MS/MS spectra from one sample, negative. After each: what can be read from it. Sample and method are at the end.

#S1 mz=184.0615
**dominant** 59.0138 [C2H3O2-] 112.0404 [C5H6NO2- (C3H4O2 lost)] 124.0404 [C6H6NO2- (C2H4O2 lost)] 140.0718 [C7H10NO2- (CO2 lost)] 184.0616 [C8H10NO4- precursor]
**intermediate** 71.0138 [C3H3O2-] 122.0611 [C7H8NO- (CH2O3 lost)] 166.0505 [C8H8NO3- (H2O lost)]
**minor** 70.0298 84.0454 [C4H6NO-] 98.0248 [C4H4NO2- (C4H6O2 lost)]
Assignment: Composition C8H10NO4-; not identified further. Energy setting: 27.5.

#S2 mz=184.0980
**dominant** 140.1082 [C8H14NO- (CO2 lost)] 184.0978 [C9H14NO3- precursor]
**intermediate** 55.0189 [C3H3O-] 82.0661 [C5H8N-] 84.0821 138.0923 [C8H12NO- (CH2O2 lost)]
**minor** 70.0297 [C3H4NO-]
Assignment: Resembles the [M-H]- spectrum of 3-(5-oxopyrrolidin-2-yl)propanoic acid (O=C(O)CCC1CCC(=O)N1, m/z 156.0666); the precursor differs by +C2H4. Likely C9H15NO3, observed as [M-H]-. Treat the relationship as a lead only. Energy setting: 27.5.

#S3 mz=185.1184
**dominant** 185.1183 [C10H17O3- precursor]
**minor** 57.0345 [C3H5O-] 78.9592 96.9694 123.0814 [C8H11O- (C2H6O2 lost)] 125.0971 [C8H13O- (C2H4O2 lost)] 141.0925 [C8H13O2- (C2H4O lost)] 141.1287 [C9H17O- (CO2 lost)]
Assignment: Composition C10H17O3-; not identified further. Energy setting: 27.5.

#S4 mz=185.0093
**dominant** 113.0245 [C5H5O3- (C2O3 lost)]
**intermediate** 69.0346 [C4H5O-]
**minor** 85.0295 185.0097 [C7H5O6- precursor]
Assignment: Likely formula C7H6O6 ([M-H]-, ion C7H5O6-). Energy setting: 27.5.
Ranked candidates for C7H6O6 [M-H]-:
- 4-oxo-2-(2-oxoethyl)pent-2-enedioic acid, O=CCC(=CC(=O)C(=O)O)C(=O)O 0.30
- 3-Fumarylpyruvic acid, O=C(O)C=CC(=O)CC(=O)C(=O)O 0.19
- 2-[(E)-2-hydroxyethenyl]-4-oxopent-2-enedioic acid, O=C(O)C(=O)C=C(C=CO)C(=O)O 0.06
- not listed 0.45

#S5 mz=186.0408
**dominant** 142.0510 [C6H8NO3- (CO2 lost)] 186.0409 [C7H8NO5- precursor]
Assignment: Likely formula C7H9NO5 ([M-H]-, ion C7H8NO5-). Class: Carboxylic acids and derivatives. Energy setting: 27.5.
Ranked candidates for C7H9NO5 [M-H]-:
- 6-oxopiperidine-2,4-dicarboxylic acid, O=C1CC(C(=O)O)CC(C(=O)O)N1 0.18
- 6-oxopiperidine-2,3-dicarboxylic acid, O=C1CCC(C(=O)O)C(C(=O)O)N1 0.07
- O=C(O)C(=O)C1CNC(C(=O)O)C1 (in silico) 0.04
- not listed 0.71

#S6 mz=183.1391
**dominant** 183.1390 [C11H19O2- precursor]
**intermediate** 139.1129 [C9H15O- (C2H4O lost)]
**minor** 52.0693 59.0139 [C2H3O2-] 95.0925 121.0655 [C8H9O- (C3H10O lost)] 137.0243 152.9829 155.1073 [C9H15O2- (C2H4 lost)] 165.0194 168.0066 178.8848
Assignment: Composition C11H19O2-; not identified further. Energy setting: 27.5.

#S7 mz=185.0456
**dominant** 72.9930 [C2HO3-] 97.0658 [C6H9O- (C2O4 lost)] 123.0451 [C7H7O2- (CH2O3 lost)] 141.0560 [C7H9O3- (CO2 lost)] 167.0349 [C8H7O4- (H2O lost)] 185.0457 [C8H9O5- precursor]
**intermediate** 69.0345 [C4H5O-] 70.0298 81.0345 [C5H5O-] 95.0137 [C5H3O2- (C3H6O3 lost)] 95.0501 [C6H7O- (C2H2O4 lost)] 97.0294 [C5H5O2- (C3H4O3 lost)] 109.0292 [C6H5O2- (C2H4O3 lost)] 111.0452 [C6H7O2- (C2H2O3 lost)] 125.0246 [C6H5O3- (C2H4O2 lost)] 139.0400 [C7H7O3- (CH2O2 lost)] 141.0197 [C6H5O4- (C2H4O lost)] 153.0195 [C7H5O4- (CH4O lost)]
Assignment: Composition C8H9O5-; not identified further. Energy setting: 27.5.

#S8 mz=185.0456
**dominant** 72.9930 [C2HO3-] 97.0658 [C6H9O- (C2O4 lost)] 123.0451 [C7H7O2- (CH2O3 lost)] 141.0560 [C7H9O3- (CO2 lost)] 167.0349 [C8H7O4- (H2O lost)] 185.0457 [C8H9O5- precursor]
**intermediate** 69.0345 [C4H5O-] 70.0298 81.0345 [C5H5O-] 95.0137 [C5H3O2- (C3H6O3 lost)] 95.0501 [C6H7O- (C2H2O4 lost)] 97.0294 [C5H5O2- (C3H4O3 lost)] 109.0292 [C6H5O2- (C2H4O3 lost)] 111.0452 [C6H7O2- (C2H2O3 lost)] 125.0246 [C6H5O3- (C2H4O2 lost)] 139.0400 [C7H7O3- (CH2O2 lost)] 141.0197 [C6H5O4- (C2H4O lost)] 153.0195 [C7H5O4- (CH4O lost)]
Assignment: Composition C8H9O5-; not identified further. Energy setting: 27.5.

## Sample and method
Species named by the depositors: Coptis chinensis
Acquired on: Q Exactive
Study: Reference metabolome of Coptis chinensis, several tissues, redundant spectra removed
